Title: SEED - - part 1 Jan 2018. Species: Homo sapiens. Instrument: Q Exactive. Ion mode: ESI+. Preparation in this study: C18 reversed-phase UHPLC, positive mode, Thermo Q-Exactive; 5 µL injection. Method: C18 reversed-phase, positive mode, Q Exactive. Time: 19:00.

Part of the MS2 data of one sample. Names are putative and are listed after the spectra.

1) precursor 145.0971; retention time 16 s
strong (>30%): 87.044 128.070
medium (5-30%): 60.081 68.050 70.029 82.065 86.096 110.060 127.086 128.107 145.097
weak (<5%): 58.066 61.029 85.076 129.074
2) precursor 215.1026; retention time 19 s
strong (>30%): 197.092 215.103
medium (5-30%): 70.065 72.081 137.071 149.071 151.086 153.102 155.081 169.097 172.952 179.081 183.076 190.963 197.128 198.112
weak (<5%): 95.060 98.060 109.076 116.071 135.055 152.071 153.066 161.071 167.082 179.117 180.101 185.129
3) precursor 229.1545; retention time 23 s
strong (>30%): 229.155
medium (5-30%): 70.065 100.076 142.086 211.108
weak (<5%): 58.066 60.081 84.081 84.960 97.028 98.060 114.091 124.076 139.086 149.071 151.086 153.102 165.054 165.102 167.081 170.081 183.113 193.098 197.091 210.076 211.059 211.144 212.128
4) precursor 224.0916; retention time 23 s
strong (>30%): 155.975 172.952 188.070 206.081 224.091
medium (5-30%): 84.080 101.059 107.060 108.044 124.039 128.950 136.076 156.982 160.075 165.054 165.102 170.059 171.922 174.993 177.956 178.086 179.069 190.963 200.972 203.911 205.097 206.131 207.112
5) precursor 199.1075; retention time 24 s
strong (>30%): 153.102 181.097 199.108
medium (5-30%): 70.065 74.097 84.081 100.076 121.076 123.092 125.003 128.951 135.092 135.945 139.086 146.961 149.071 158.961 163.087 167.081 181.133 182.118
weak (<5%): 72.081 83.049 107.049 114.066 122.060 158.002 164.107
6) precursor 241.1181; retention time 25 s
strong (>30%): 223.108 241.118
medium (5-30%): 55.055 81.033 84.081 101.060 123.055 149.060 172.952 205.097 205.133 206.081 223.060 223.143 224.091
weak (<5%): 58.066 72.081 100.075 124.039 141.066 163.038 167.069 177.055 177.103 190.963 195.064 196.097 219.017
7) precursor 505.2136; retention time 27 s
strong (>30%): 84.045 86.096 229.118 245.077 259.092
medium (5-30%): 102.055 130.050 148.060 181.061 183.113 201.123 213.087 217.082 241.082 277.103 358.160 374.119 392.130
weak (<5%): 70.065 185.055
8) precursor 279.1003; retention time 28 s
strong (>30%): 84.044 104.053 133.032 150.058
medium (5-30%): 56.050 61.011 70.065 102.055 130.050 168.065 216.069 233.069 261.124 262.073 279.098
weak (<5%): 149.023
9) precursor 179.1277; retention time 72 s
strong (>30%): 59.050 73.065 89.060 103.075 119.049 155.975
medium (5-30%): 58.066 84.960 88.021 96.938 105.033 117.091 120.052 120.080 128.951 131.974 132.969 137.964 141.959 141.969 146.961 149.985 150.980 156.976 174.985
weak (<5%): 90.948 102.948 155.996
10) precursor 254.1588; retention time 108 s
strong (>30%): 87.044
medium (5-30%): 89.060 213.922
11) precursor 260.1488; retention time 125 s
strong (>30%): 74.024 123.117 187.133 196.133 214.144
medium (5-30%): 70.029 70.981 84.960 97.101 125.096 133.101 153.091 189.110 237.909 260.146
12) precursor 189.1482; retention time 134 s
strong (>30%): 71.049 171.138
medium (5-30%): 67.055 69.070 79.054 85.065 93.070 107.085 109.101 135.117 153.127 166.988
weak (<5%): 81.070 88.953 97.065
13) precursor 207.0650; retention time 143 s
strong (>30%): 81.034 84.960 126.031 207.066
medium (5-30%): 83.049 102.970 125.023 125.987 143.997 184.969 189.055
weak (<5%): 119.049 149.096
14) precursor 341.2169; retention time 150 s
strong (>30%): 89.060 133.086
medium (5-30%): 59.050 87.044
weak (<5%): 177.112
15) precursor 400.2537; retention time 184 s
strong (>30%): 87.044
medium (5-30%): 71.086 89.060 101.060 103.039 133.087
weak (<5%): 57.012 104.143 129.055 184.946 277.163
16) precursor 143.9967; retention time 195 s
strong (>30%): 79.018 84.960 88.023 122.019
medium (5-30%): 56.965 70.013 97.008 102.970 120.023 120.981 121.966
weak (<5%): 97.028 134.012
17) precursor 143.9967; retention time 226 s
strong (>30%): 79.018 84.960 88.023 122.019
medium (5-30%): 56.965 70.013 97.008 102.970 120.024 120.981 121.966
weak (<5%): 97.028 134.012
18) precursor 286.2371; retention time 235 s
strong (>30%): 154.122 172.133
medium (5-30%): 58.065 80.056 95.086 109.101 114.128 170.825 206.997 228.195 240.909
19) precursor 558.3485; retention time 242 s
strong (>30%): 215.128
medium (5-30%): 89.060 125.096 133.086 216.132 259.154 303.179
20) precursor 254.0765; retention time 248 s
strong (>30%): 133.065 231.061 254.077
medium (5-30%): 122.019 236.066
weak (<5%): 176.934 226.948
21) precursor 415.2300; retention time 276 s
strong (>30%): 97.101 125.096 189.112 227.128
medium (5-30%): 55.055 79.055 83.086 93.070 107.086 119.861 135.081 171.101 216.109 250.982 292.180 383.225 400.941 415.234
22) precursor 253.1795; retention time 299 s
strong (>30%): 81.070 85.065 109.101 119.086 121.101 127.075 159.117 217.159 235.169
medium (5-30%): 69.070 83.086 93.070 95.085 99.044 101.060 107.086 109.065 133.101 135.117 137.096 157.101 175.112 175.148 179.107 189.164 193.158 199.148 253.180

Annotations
1 (145.0971): The ion is C6H13N2O2+.
Peaks:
60.081 C3H10N+
68.050 C4H6N+
70.029 C3H4NO+
82.065 C5H8N+
86.096 C5H12N+
87.044 C4H7O2+
110.060 C6H8NO+
127.086 C6H11N2O+
128.070 C6H10NO2+
145.097 C6H13N2O2+ (precursor)
2 (215.1026): C9H15N2O4+; most likely C9H14N2O4 as [M+H]+. No structure assigned. Estimated probability 0.95.
Peaks:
70.065 C4H8N+
72.081 C4H10N+
95.060 C5H7N2+
98.060 C5H8NO+
109.076 C6H9N2+
116.071 C5H10NO2+
135.055 C7H7N2O+
137.071 C7H9N2O+
149.071 C8H9N2O+
151.086 C8H11N2O+
152.071 C8H10NO2+
153.066 C7H9N2O2+
153.102 C8H13N2O+
155.081 C7H11N2O2+
161.071 C9H9N2O+
167.082 C8H11N2O2+
169.097 C8H13N2O2+
179.081 C9H11N2O2+
183.076 C8H11N2O3+
197.092 C9H13N2O3+
215.103 C9H15N2O4+ (precursor)
3 (229.1545): The ion is C11H21N2O3+. Estimated probability 0.99.
Peaks:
58.066 C3H8N+
60.081 C3H10N+
70.065 C4H8N+
84.081 C5H10N+
97.028 C5H5O2+
98.060 C5H8NO+
100.076 C5H10NO+
114.091 C6H12NO+
124.076 C7H10NO+
139.086 C7H11N2O+
142.086 C7H12NO2+
149.071 C8H9N2O+
151.086 C8H11N2O+
153.102 C8H13N2O+
165.102 C9H13N2O+
167.081 C8H11N2O2+
170.081 C8H12NO3+
183.113 C9H15N2O2+
211.144 C11H19N2O2+
212.128 C11H18NO3+
229.155 C11H21N2O3+ (precursor)
4 (224.0916): The ion is C11H14NO4+. Estimated probability 0.99.
Peaks:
84.080 C5H10N+
101.059 C5H9O2+
108.044 C6H6NO+
124.039 C6H6NO2+
136.076 C8H10NO+
160.075 C10H10NO+
165.054 C9H9O3+
170.059 C11H8NO+
178.086 C10H12NO2+
179.069 C10H11O3+
188.070 C11H10NO2+
206.081 C11H12NO3+
224.091 C11H14NO4+ (precursor)
5 (199.1075): The ion is C9H15N2O3+. Estimated probability 0.99.
Peaks:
70.065 C4H8N+
72.081 C4H10N+
74.097 C4H12N+
83.049 C5H7O+
84.081 C5H10N+
100.076 C5H10NO+
107.049 C7H7O+
121.076 C7H9N2+
122.060 C7H8NO+
123.092 C7H11N2+
135.092 C8H11N2+
139.086 C7H11N2O+
149.071 C8H9N2O+
153.102 C8H13N2O+
163.087 C9H11N2O+
167.081 C8H11N2O2+
181.097 C9H13N2O2+
199.108 C9H15N2O3+ (precursor)
6 (241.1181): The ion is C11H17N2O4+.
Peaks:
55.055 C4H7+
58.066 C3H8N+
72.081 C4H10N+
81.033 C5H5O+
84.081 C5H10N+
100.075 C5H10NO+
101.060 C5H9O2+
123.055 C6H7N2O+
124.039 C6H6NO2+
141.066 C6H9N2O2+
149.060 C9H9O2+
163.038 C9H7O3+
177.055 C10H9O3+
177.103 C10H13N2O+
195.064 C10H11O4+
196.097 C10H14NO3+
205.097 C11H13N2O2+
206.081 C11H12NO3+
223.108 C11H15N2O3+
224.091 C11H14NO4+
241.118 C11H17N2O4+ (precursor)
7 (505.2136): C20H33N4O11+; most likely C20H32N4O11 as [M+H]+. No structure assigned. Class: Polypeptides.
Candidates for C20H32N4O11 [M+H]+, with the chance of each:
CCC(C)C(N)C(=O)NC(CC(=O)O)C(=O)NC(CCC(=O)O)C(=O)NC(CCC(=O)O)C(=O)O (in silico): 15%
something else: 85%
Peaks:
84.045 C4H6NO+
86.096 C5H12N+
102.055 C4H8NO2+
130.050 C5H8NO3+
148.060 C5H10NO4+
181.061 C8H9N2O3+
183.113 C9H15N2O2+
201.123 C9H17N2O3+
213.087 C9H13N2O4+
217.082 C8H13N2O5+
229.118 C10H17N2O4+
241.082 C10H13N2O5+
245.077 C9H13N2O6+
259.092 C10H15N2O6+
277.103 C10H17N2O7+
358.160 C15H24N3O7+
374.119 C14H20N3O9+
392.130 C14H22N3O10+
8 (279.1003): gamma-Glutamylmethionine, C10H18N2O5S, [M+H]+, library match (level 2). SMILES CSCCC(NC(=O)CCC(N)C(=O)O)C(=O)O.
Peaks:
56.050 C3H6N+
61.011 C2H5S+
84.044 C4H6NO+
102.055 C4H8NO2+ (*CCC(N)C(=O)O)
104.053 C4H10NS+
130.050 C5H8NO3+ (*C(=O)CCC(N)C(=O)O)
133.032 C5H9O2S+ (*C(CCSC)C(=O)O)
150.058 C5H12NO2S+ (*NC(CCSC)C(=O)O)
168.065 C8H10NO3+
216.069 C9H14NO3S+
262.073 C10H16NO5S+
279.098 C10H19N2O5S+ (precursor)
9 (179.1277): C8H19O4+; most likely C8H18O4 as [M+H]+. No structure assigned. Class: Organooxygen compounds.
Peaks:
59.050 C3H7O+
73.065 C4H9O+
89.060 C4H9O2+
103.075 C5H11O2+
117.091 C6H13O2+
10 (254.1588): C10H24NO6+; most likely C10H20O6 as [M+NH4]+. No structure assigned.
Peaks:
87.044 C4H7O2+
89.060 C4H9O2+
11 (260.1488): C12H22NO5+; most likely C12H21NO5 as [M+H]+. No structure assigned.
Peaks:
70.029 C3H4NO+
74.024 C2H4NO2+
97.101 C7H13+
123.117 C9H15+
125.096 C8H13O+
133.101 C10H13+
153.091 C9H13O2+
187.133 C10H19O3+
196.133 C11H18NO2+
214.144 C11H20NO3+
12 (189.1482): C10H21O3+; most likely C10H20O3 as [M+H]+. No structure assigned. Estimated probability 0.95.
Candidates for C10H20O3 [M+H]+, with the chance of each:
10-Hydroxydecanoic acid, O=C(O)CCCCCCCCCO: 6%
2,6-Dimethyl-7-octene-2,3,6-triol, C=CC(C)(O)CCC(O)C(C)(C)O: 4%
something else: 90%
Peaks:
67.055 C5H7+
69.070 C5H9+
71.049 C4H7O+
79.054 C6H7+
85.065 C5H9O+
93.070 C7H9+
107.085 C8H11+
109.101 C8H13+
135.117 C10H15+
153.127 C10H17O+
171.138 C10H19O2+
13 (207.0650): C11H11O4+; most likely C11H10O4 as [M+H]+. No structure assigned.
Candidates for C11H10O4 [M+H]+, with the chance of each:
O=c1cc(CCc2ccco2)occ1O (in silico): 15%
something else: 85%
Peaks:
81.034 C5H5O+
83.049 C5H7O+
119.049 C8H7O+
125.023 C6H5O3+
126.031 C6H6O3+•
189.055 C11H9O3+
207.066 C11H11O4+ (precursor)
14 (341.2169): C15H33O8+; most likely C15H32O8 as [M+H]+. No structure assigned. Class: Organooxygen compounds.
Candidates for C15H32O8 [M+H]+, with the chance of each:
CC(O)COCCOCCOCCOCCOCCOCCO: 26%
COCCOCCOCCOCCOCCOCCOCCO: 21%
OCCCOCCOCCOCCOCCOCCOCCO: 10%
CC(CO)OCCOCCOCCOCCOCCOCCO (in silico): 8%
something else: 35%
Peaks:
59.050 C3H7O+
87.044 C4H7O2+
89.060 C4H9O2+
133.086 C6H13O3+
177.112 C8H17O4+
15 (400.2537): C17H38NO9+; most likely C17H34O9 as [M+NH4]+. No structure assigned. Estimated probability 0.95.
Candidates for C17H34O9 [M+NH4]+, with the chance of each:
COCCOCCOCCOCCOCCOCCOCCC(=O)OC: 16%
CCOC(=O)CCOCCOCCOCCOCCOCCOCCO: 12%
something else: 72%
Peaks:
71.086 C5H11+
87.044 C4H7O2+
89.060 C4H9O2+
101.060 C5H9O2+
103.039 C4H7O3+
129.055 C6H9O3+
133.087 C6H13O3+
16 (143.9967): No annotation.
17 (143.9967): No annotation.
18 (286.2371): The ion is C16H32NO3+. Estimated probability 0.99.
Peaks:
58.065 C3H8N+
95.086 C7H11+
109.101 C8H13+
114.128 C7H16N+
154.122 C9H16NO+
172.133 C9H18NO2+
228.195 C13H26NO2+
19 (558.3485): C25H52NO12+; most likely C25H48O12 as [M+NH4]+. No structure assigned. Estimated probability 0.98.
Candidates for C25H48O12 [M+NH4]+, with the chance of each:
O=C(O)CCCCCCCC(=O)OCCOCCOCCOCCOCCOCCOCCOCCO (in silico): 13%
O=C(CCCCCCCC(=O)OCCOCCOCCOCCO)OCCOCCOCCOCCO (in silico): 9%
something else: 78%
Peaks:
89.060 C4H9O2+
125.096 C8H13O+
133.086 C6H13O3+
215.128 C11H19O4+
259.154 C13H23O5+
303.179 C15H27O6+
20 (254.0765): Unknown.
21 (415.2300): The ion is C21H35O8+. Estimated probability 0.96.
Peaks:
55.055 C4H7+
79.055 C6H7+
83.086 C6H11+
93.070 C7H9+
97.101 C7H13+
107.086 C8H11+
125.096 C8H13O+
135.081 C9H11O+
171.101 C9H15O3+
189.112 C9H17O4+
227.128 C12H19O4+
415.234 C21H35O8+ (precursor)
22 (253.1795): C15H25O3+; most likely C15H24O3 as [M+H]+. No structure assigned. Estimated probability 0.95.
Candidates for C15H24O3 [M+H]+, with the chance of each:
tricinonoic acid, C=C(C=CC(CCC(C)=O)C(C)C)CCC(=O)O: 15%
7-methylidene-10-oxo-4-propan-2-ylundec-5-enoic acid, C=C(C=CC(CCC(=O)O)C(C)C)CCC(C)=O: 8%
something else: 77%
Peaks:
69.070 C5H9+
81.070 C6H9+
83.086 C6H11+
85.065 C5H9O+
93.070 C7H9+
95.085 C7H11+
99.044 C5H7O2+
101.060 C5H9O2+
107.086 C8H11+
109.065 C7H9O+
109.101 C8H13+
119.086 C9H11+
121.101 C9H13+
127.075 C7H11O2+
133.101 C10H13+
135.117 C10H15+
137.096 C9H13O+
157.101 C12H13+
159.117 C12H15+
175.112 C12H15O+
175.148 C13H19+
179.107 C11H15O2+
189.164 C14H21+
193.158 C13H21O+
199.148 C15H19+
217.159 C15H21O+
235.169 C15H23O2+
253.180 C15H25O3+ (precursor)
